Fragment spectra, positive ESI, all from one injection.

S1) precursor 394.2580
strong (>30%): 299.197 [C20H27O2+ (loss of C2H9NO3)] 317.209 [C20H29O3+ (loss of C2H7NO2)] 377.230 [C22H33O5+ (loss of NH3)]
medium (5-30%): 107.086 109.102 121.101 125.059 [C7H9O2+] 145.099 157.101 [C12H13+] 161.092 175.147 [C13H19+] 177.088 183.118 191.141 [C13H19O+] 213.158 241.158 243.135 271.205 [C19H27O+] 281.184 289.212 300.202 318.216 [C20H30O3+•]
Result: Likely formula C22H32O5 ([M+NH4]+, ion C22H36NO5+). Eluted at 165 s.

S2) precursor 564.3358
strong (>30%): 229.142 [C12H21O4+] 259.203 [C18H27O+] 269.173 [C15H25O4+] 351.251 [C21H35O4+]
medium (5-30%): 93.070 [C7H9+] 95.084 [C7H11+] 107.084 [C8H11+] 109.099 121.099 133.100 145.102 147.117 [C11H15+] 149.134 159.116 [C12H15+] 161.132 173.129 177.126 [C12H17O+] 241.192 275.198 [C18H27O2+] 309.202 349.237 352.251
Result: Likely formula C27H46O11 ([M+NH4]+, ion C27H50NO11+). Eluted at 166 s.

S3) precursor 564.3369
strong (>30%): 229.143 [C12H21O4+] 259.204 [C18H27O+] 351.252 [C21H35O4+]
medium (5-30%): 109.100 [C8H13+] 121.099 133.102 135.115 [C10H15+] 145.100 [C11H13+] 147.116 [C11H15+] 149.130 155.106 [C9H15O2+] 159.116 [C12H15+] 161.130 173.127 177.125 195.137 [C12H19O2+] 241.194 [C18H25+] 269.172 [C15H25O4+] 275.199 [C18H27O2+] 333.245 349.235 352.256
Result: Likely formula C27H46O11 ([M+NH4]+, ion C27H50NO11+). Eluted at 166 s.

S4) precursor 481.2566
strong (>30%): 131.048 [C9H7O+] 269.189 [C19H25O+] 281.190 [C20H25O+] 297.184 [C20H25O2+] 299.197 [C20H27O2+] 315.194 [C20H27O3+]
medium (5-30%): 145.099 209.130 [C16H17+] 211.146 [C16H19+] 215.140 239.141 [C17H19O+] 251.181 253.195 [C19H25+] 255.136 [C17H19O2+] 279.173 [C20H23O+] 287.199 [C19H27O2+] 298.186 316.199 359.222 [C22H31O4+] 403.246 404.249 463.246 [C29H35O5+ (loss of H2O)]
Result: Likely formula C29H36O6 ([M+H]+, ion C29H37O6+). Eluted at 168 s.
Chance of each structure for C29H36O6 [M+H]+: jolkinol A, CC1CC2(OC(=O)C=Cc3ccccc3)C(=O)C(CO)=CC3C(CCC4(C)OC4C2C1O)C3(C)C 18% | not listed 82%

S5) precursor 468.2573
strong (>30%): 297.183 331.190 [C20H27O4+] 391.210 [C22H31O6+ (loss of C2H7NO2)]
medium (5-30%): 157.102 159.115 [C12H15+] 161.094 [C11H13O+] 173.096 [C12H13O+] 173.133 [C13H17+] 177.126 [C12H17O+] 255.173 [C18H23O+] 269.189 [C19H25O+] 279.174 296.172 298.185 314.182 315.195 [C20H27O3+] 332.190 357.206 [C22H29O4+] 392.213 417.227
weak (<5%): 237.126 [C17H17O+] 286.189
Result: Likely formula C24H34O8 ([M+NH4]+, ion C24H38NO8+). Eluted at 174 s.

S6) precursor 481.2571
strong (>30%): 131.048 [C9H7O+] 269.188 [C19H25O+] 281.188 [C20H25O+] 297.184 [C20H25O2+] 299.198 [C20H27O2+] 315.194 [C20H27O3+]
medium (5-30%): 157.100 [C12H13+] 173.131 [C13H17+] 209.131 [C16H17+] 213.127 [C15H17O+] 215.142 [C15H19O+] 237.128 239.142 [C17H19O+] 241.195 [C18H25+] 251.178 [C19H23+] 253.195 [C19H25+] 255.136 [C17H19O2+] 255.174 [C18H23O+] 279.173 [C20H23O+] 287.200 [C19H27O2+] 298.186 463.248 [C29H35O5+ (loss of H2O)]
Result: The ion is C29H37O6+. Eluted at 174 s.

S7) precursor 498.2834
strong (>30%): 131.049 [C9H7O+] 297.185 [C20H25O2+] 315.195 [C20H27O3+]
medium (5-30%): 147.118 161.097 209.132 [C16H17+] 215.143 [C15H19O+] 227.141 [C16H19O+] 237.126 [C17H17O+] 239.142 [C17H19O+] 241.121 [C16H17O2+] 251.180 255.137 [C17H19O2+] 255.171 259.136 269.190 [C19H25O+] 279.174 [C20H23O+] 287.200 [C19H27O2+] 298.188 316.197 463.251
weak (<5%): 257.154
Result: Likely formula C29H36O6 ([M+NH4]+, ion C29H40NO6+). Eluted at 181 s.

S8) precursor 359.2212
strong (>30%): 173.130 [C13H17+] 197.130 253.194 [C19H25+] 271.205 [C19H27O+ (loss of C3H4O3)] 281.188 [C20H25O+ (loss of C2H6O3)] 299.198 [C20H27O2+ (loss of C2H4O2)] 359.222 [C22H31O4+ (precursor)]
medium (5-30%): 105.069 [C8H9+] 123.116 [C9H15+] 159.114 161.094 161.135 163.076 175.147 [C13H19+] 183.113 213.128 [C15H17O+] 215.142 [C15H19O+] 225.124 225.162 [C17H21+] 239.141 [C17H19O+] 241.158 [C17H21O+] 243.141
Result: The ion is C22H31O4+. Eluted at 192 s.

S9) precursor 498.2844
strong (>30%): 131.049 [C9H7O+] 297.184 [C20H25O2+] 315.194 [C20H27O3+]
medium (5-30%): 133.101 189.127 [C13H17O+] 209.130 [C16H17+] 213.127 [C15H17O+] 213.163 [C16H21+] 215.141 [C15H19O+] 237.124 239.142 [C17H19O+] 251.179 [C19H23+] 255.138 [C17H19O2+] 255.174 [C18H23O+] 269.188 [C19H25O+] 279.172 [C20H23O+] 287.199 [C19H27O2+] 298.185 316.197 463.248 [C29H35O5+ (loss of H2O + NH3)] 481.259 [C29H37O6+ (loss of NH3)]
weak (<5%): 193.085 [C11H13O3+]
Result: Likely formula C29H36O6 ([M+NH4]+, ion C29H40NO6+). Eluted at 197 s.

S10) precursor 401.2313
strong (>30%): 225.126 [C16H17O+] 253.193 [C19H25+] 271.204 [C19H27O+] 281.188 [C20H25O+] 299.198 [C20H27O2+]
medium (5-30%): 161.095 [C11H13O+] 171.116 [C13H15+] 173.130 183.117 [C14H15+] 187.110 [C13H15O+] 197.130 211.148 [C16H19+] 215.141 [C15H19O+] 225.161 239.141 [C17H19O+] 243.136 [C16H19O2+] 254.196 263.177 [C20H23+] 282.193 300.202 313.214 [C21H29O2+ (loss of C3H4O3)] 341.207
Result: The ion is C24H33O5+. Eluted at 204 s.

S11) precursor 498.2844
strong (>30%): 131.049 [C9H7O+] 297.184 [C20H25O2+] 315.195 [C20H27O3+]
medium (5-30%): 209.132 [C16H17+] 213.164 [C16H21+] 215.142 [C15H19O+] 217.159 227.141 [C16H19O+] 237.127 [C17H17O+] 239.141 [C17H19O+] 241.120 [C16H17O2+] 251.177 [C19H23+] 255.137 [C17H19O2+] 255.175 269.190 [C19H25O+] 279.173 [C20H23O+] 287.199 [C19H27O2+] 298.187 316.197 463.249 481.259
weak (<5%): 193.087
Result: Likely formula C29H36O6 ([M+NH4]+, ion C29H40NO6+). Eluted at 212 s.

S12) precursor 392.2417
strong (>30%): 269.189 [C19H25O+] 297.184 [C20H25O2+ (loss of C2H9NO3)] 315.195 [C20H27O3+ (loss of C2H7NO2)]
medium (5-30%): 149.022 [C8H5O3+] 171.114 181.121 [C11H17O2+] 187.111 [C13H15O+] 201.127 [C14H17O+] 211.149 213.128 [C15H17O+] 227.144 237.124 241.123 241.163 251.178 [C19H23+] 255.140 270.197 279.174 [C20H23O+] 314.182 316.201 357.202 [C22H29O4+ (loss of H2O + NH3)] 392.244 [C22H34NO5+ (precursor)]
Result: Likely formula C22H30O5 ([M+NH4]+, ion C22H34NO5+). Eluted at 213 s.
Chance of each structure for C22H30O5 [M+NH4]+: Guanacastepene A, CC(=O)OC1C(=O)C2=CC3=C(C=O)C(O)CCC3(C)CCC2(C)C1C(C)C 10% | not listed 90%

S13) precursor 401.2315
strong (>30%): 225.126 [C16H17O+] 253.194 [C19H25+] 271.204 [C19H27O+] 281.189 [C20H25O+] 299.199 [C20H27O2+]
medium (5-30%): 157.101 [C12H13+] 159.117 173.131 [C13H17+] 187.112 [C13H15O+] 197.132 [C15H17+] 211.146 [C16H19+] 215.142 [C15H19O+] 225.162 [C17H21+] 239.141 [C17H19O+] 243.136 [C16H19O2+] 254.197 259.205 [C18H27O+] 263.179 [C20H23+] 282.192 300.203 313.215 [C21H29O2+ (loss of C3H4O3)] 341.207 [C22H29O3+ (loss of C2H4O2)]
Result: The ion is C24H33O5+. Eluted at 219 s.

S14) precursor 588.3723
strong (>30%): 79.054 [C6H7+] 81.071 91.054 [C7H7+] 93.069 [C7H9+] 95.084 105.069 [C8H9+] 107.085 [C8H11+] 117.069 [C9H9+] 119.084 121.101 123.080 [C8H11O+] 125.094 131.087 133.099 145.102 147.115 [C11H15+] 159.118 161.097 173.131 [C13H17+] 588.367 [C30H54NO10+ (precursor)]
medium (5-30%): 109.065 [C7H9O+] 149.097
Result: Likely formula C30H50O10 ([M+NH4]+, ion C30H54NO10+). Eluted at 220 s.

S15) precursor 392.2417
strong (>30%): 269.189 [C19H25O+] 297.184 [C20H25O2+ (loss of C2H9NO3)] 315.194 [C20H27O3+ (loss of C2H7NO2)]
medium (5-30%): 149.022 [C8H5O3+] 171.116 [C13H15+] 175.110 [C12H15O+] 187.108 189.126 [C13H17O+] 201.129 211.148 [C16H19+] 213.127 [C15H17O+] 215.143 [C15H19O+] 227.141 [C16H19O+] 237.126 241.123 251.179 [C19H23+] 255.138 270.193 279.171 298.187 316.197 357.203 [C22H29O4+ (loss of H2O + NH3)]
Result: Likely formula C22H30O5 ([M+NH4]+, ion C22H34NO5+). Eluted at 220 s.
Chance of each structure for C22H30O5 [M+NH4]+: Guanacastepene A, CC(=O)OC1C(=O)C2=CC3=C(C=O)C(O)CCC3(C)CCC2(C)C1C(C)C 10% | not listed 90%

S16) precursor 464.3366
strong (>30%): 161.132 187.148 [C14H19+] 205.157 [C14H21O+] 383.295 [C26H39O2+ (loss of CH7NO3)] 401.302 [C26H41O3+ (loss of CH5NO2)] 411.290 [C27H39O3+ (loss of 2 H2O + NH3)] 419.312 [C26H43O4+ (loss of CH3NO)] 429.297 [C27H41O4+ (loss of H2O + NH3)] 447.307 [C27H43O5+ (loss of NH3)] 448.315 [C27H44O5+•]
medium (5-30%): 175.149 179.140 191.111 225.158 269.184 283.207 287.055 297.181 315.195 365.282 [C26H37O+ (loss of CH9NO4)] 384.296 430.304 [C27H42O4+•]
Result: Likely formula C27H42O5 ([M+NH4]+, ion C27H46NO5+). Eluted at 220 s.

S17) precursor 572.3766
strong (>30%): 81.070 [C6H9+] 91.053 [C7H7+] 93.068 95.086 [C7H11+] 105.070 [C8H9+] 107.084 [C8H11+] 109.064 [C7H9O+] 119.084 [C9H11+] 121.100 125.096 [C8H13O+] 131.086 133.101 145.100 [C11H13+] 147.115 [C11H15+] 159.116 [C12H15+] 171.114 173.131 [C13H17+] 185.130 572.380 [C30H54NO9+ (precursor)]
medium (5-30%): 79.054 [C6H7+] 95.050 157.101 [C12H13+]
Result: Level 3: related to the [M+NH4]+ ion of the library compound, C=C1C(OC2OC(CO)C(O)C(O)C2O)CC2C(C)(C)C(O)CCC2(C)C1CCC(C)=CCO, with +C4H6O (+70.0419 Da). That gives C30H50O9 ([M+NH4]+). The formula is firmer than the structure. Eluted at 221 s.

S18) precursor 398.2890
strong (>30%): 285.219 [C20H29O+] 303.230 [C20H31O2+ (loss of C2H9NO3)] 363.252 [C22H35O4+ (loss of H2O + NH3)] 398.288 [C22H40NO5+ (precursor)]
medium (5-30%): 107.084 119.084 [C9H11+] 121.100 123.116 [C9H15+] 145.100 [C11H13+] 147.114 159.116 [C12H15+] 161.130 163.112 [C11H15O+] 181.120 195.136 [C12H19O2+] 267.209 [C20H27+] 304.232 321.242 [C20H33O3+ (loss of C2H7NO2)] 327.230 [C22H31O2+ (loss of H9NO3)] 345.242 [C22H33O3+ (loss of 2 H2O + NH3)] 364.255 381.259
Result: Likely formula C22H36O5 ([M+NH4]+, ion C22H40NO5+). Likely class: Prenol lipids. Eluted at 224 s.

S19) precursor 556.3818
strong (>30%): 81.069 [C6H9+] 91.053 [C7H7+] 93.069 [C7H9+] 95.084 [C7H11+] 105.069 [C8H9+] 107.084 [C8H11+] 109.064 [C7H9O+] 109.100 [C8H13+] 119.084 [C9H11+] 121.101 123.116 [C9H15+] 125.096 [C8H13O+] 131.083 133.100 135.118 137.094 145.101 [C11H13+] 147.116 [C11H15+] 157.097 159.115 [C12H15+] 171.116 [C13H15+] 173.130
Result: Likely formula C30H50O8 ([M+NH4]+, ion C30H54NO8+). Likely class: Prenol lipids. Eluted at 227 s.

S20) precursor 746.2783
strong (>30%): 163.074 [C10H11O2+] 177.054 [C10H9O3+]
medium (5-30%): 131.048 [C9H7O+] 145.027 [C9H5O2+] 161.059 [C10H9O2+] 178.056 291.099 [C19H15O3+] 323.088 [C19H15O5+] 323.123 355.118 [C23H17NO3+•] 373.129 [C23H19NO4+•] 517.188 [C23H33O13+]
weak (<5%): 105.068 133.066 135.082 147.041 164.075 179.070 [C10H11O3+] 199.075 356.125 485.150 518.190
Result: Likely formula C40H40O13 ([M+NH4]+, ion C40H44NO13+). Eluted at 229 s.
Chance of each structure for C40H40O13 [M+NH4]+: COc1cc(C=CC(=O)OCC=Cc2ccc(OC(COC(=O)C=Cc3ccc(O)c(OC)c3)C(O)c3ccc(O)c(OC)c3)c(OC)c2)ccc1O (in silico) 22% | not listed 78%

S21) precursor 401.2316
strong (>30%): 225.127 [C16H17O+] 253.194 [C19H25+] 271.205 [C19H27O+] 281.189 [C20H25O+] 299.200 [C20H27O2+]
medium (5-30%): 159.116 [C12H15+] 173.132 [C13H17+] 183.115 [C14H15+] 187.111 [C13H15O+] 197.132 [C15H17+] 211.148 [C16H19+] 215.143 [C15H19O+] 225.162 [C17H21+] 239.141 [C17H19O+] 243.136 [C16H19O2+] 254.198 263.178 [C20H23+] 282.194 300.204 313.215 [C21H29O2+ (loss of C3H4O3)] 341.209 [C22H29O3+ (loss of C2H4O2)] 351.251
Result: The ion is C24H33O5+. Eluted at 233 s.

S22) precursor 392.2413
strong (>30%): 269.189 [C19H25O+] 297.184 [C20H25O2+ (loss of C2H9NO3)] 315.194 [C20H27O3+ (loss of C2H7NO2)]
medium (5-30%): 159.116 [C12H15+] 171.115 [C13H15+] 175.113 187.112 191.105 [C12H15O2+] 201.126 [C14H17O+] 211.147 [C16H19+] 213.126 [C15H17O+] 227.142 [C16H19O+] 237.126 241.119 251.178 [C19H23+] 255.137 270.191 279.173 [C20H23O+] 298.189 316.197 357.204 [C22H29O4+ (loss of H2O + NH3)] 392.245 [C22H34NO5+ (precursor)]
Result: Likely formula C22H30O5 ([M+NH4]+, ion C22H34NO5+). Eluted at 235 s.
Chance of each structure for C22H30O5 [M+NH4]+: Guanacastepene A, CC(=O)OC1C(=O)C2=CC3=C(C=O)C(O)CCC3(C)CCC2(C)C1C(C)C 10% | not listed 90%

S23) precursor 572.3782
strong (>30%): 81.070 [C6H9+] 91.054 [C7H7+] 93.069 [C7H9+] 95.084 105.069 [C8H9+] 107.085 [C8H11+] 109.100 [C8H13+] 119.086 [C9H11+] 121.102 125.095 [C8H13O+] 131.086 [C10H11+] 133.100 135.116 [C10H15+] 143.086 145.100 [C11H13+] 147.117 149.096 151.111 [C10H15O+] 157.101 159.116 [C12H15+] 171.117 [C13H15+] 173.132 [C13H17+]
Result: The ion is C30H54NO9+. Eluted at 235 s.

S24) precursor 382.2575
strong (>30%): 177.053 [C10H9O3+] 209.080 [C11H13O4+] 287.199 [C19H27O2+ (loss of C2H9NO3)] 315.196 347.222 [C21H31O4+ (loss of H2O + NH3)]
medium (5-30%): 125.134 137.133 149.059 [C9H9O2+] 163.076 223.096 [C12H15O4+] 269.189 [C19H25O+] 269.226 [C20H29+] 287.233 297.180 316.194 329.209 [C21H29O3+ (loss of 2 H2O + NH3)] 329.250 348.226
weak (<5%): 178.060 191.069 [C11H11O3+] 210.088 382.253 [C21H36NO5+ (precursor)]
Result: Likely formula C21H32O5 ([M+NH4]+, ion C21H36NO5+). Eluted at 236 s.

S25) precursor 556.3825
strong (>30%): 91.053 [C7H7+] 93.070 [C7H9+] 95.047 95.084 [C7H11+] 105.070 [C8H9+] 107.087 109.102 119.084 [C9H11+] 125.095 [C8H13O+] 129.069 [C10H9+] 131.085 [C10H11+] 133.100 135.115 143.086 145.099 [C11H13+] 147.116 [C11H15+] 159.118 161.130 163.109 173.133 183.115 [C14H15+] 199.144
Result: Likely formula C30H50O8 ([M+NH4]+, ion C30H54NO8+). Likely class: Prenol lipids. Eluted at 243 s.

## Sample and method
Sample origin: Euphorbia lathyris
Instrument: Maxis II q-TOF
Preparation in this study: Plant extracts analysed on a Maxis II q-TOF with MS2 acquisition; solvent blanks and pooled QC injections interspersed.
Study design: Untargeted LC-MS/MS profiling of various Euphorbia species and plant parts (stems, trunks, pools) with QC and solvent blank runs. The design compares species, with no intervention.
Title: Various plant parts
